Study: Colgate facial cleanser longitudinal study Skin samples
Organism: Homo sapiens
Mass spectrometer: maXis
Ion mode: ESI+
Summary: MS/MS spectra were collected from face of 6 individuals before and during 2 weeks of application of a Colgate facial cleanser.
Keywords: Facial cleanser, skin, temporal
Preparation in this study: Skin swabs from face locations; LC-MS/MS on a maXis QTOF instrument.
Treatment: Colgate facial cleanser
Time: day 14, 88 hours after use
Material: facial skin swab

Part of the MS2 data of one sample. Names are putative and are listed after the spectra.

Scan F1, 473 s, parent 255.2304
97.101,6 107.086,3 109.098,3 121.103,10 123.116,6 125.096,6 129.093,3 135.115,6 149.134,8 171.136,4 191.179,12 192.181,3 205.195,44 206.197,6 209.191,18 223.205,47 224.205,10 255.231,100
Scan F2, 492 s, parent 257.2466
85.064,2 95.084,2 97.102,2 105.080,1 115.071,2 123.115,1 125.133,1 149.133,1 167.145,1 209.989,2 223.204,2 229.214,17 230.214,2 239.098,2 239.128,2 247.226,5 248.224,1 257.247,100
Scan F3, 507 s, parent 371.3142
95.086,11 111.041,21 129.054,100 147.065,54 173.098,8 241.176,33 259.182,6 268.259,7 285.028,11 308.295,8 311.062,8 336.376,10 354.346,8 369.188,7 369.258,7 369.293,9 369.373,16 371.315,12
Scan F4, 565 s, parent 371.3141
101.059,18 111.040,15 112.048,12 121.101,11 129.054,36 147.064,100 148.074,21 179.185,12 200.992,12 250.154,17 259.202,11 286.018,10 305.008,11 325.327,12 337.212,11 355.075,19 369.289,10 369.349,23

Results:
F1 (255.2304): Ion formula C16H31O2+; adduct and structure open.
Peaks:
255.231: C16H31O2+ (precursor)
223.205: C15H27O+ (CH4O lost)
209.191: C14H25O+ (C2H6O lost)
205.195: C15H25+ (CH6O2 lost)
191.179: C14H23+ (C2H8O2 lost)
125.096: C8H13O+
123.116: C9H15+
107.086: C8H11+
97.101: C7H13+
F2 (257.2466): Ion formula C16H33O2+; adduct and structure open. Possibly formed in the source. (p = 0.98).
Peaks:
257.247: C16H33O2+ (precursor)
229.214: C14H29O2+ (C2H4 lost)
223.204: C15H27O+ (CH6O lost)
125.133: C9H17+
123.115: C9H15+
85.064: C5H9O+
F3 (371.3142): Ion formula C22H43O4+; adduct and structure open.
Peaks:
371.315: C22H43O4+ (precursor)
147.065: C6H11O4+
129.054: C6H9O3+
95.086: C7H11+
F4 (371.3141): Ion formula C22H43O4+; adduct and structure open. (p = 0.92).
Peaks:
147.064: C6H11O4+
129.054: C6H9O3+
121.101: C9H13+
101.059: C5H9O2+
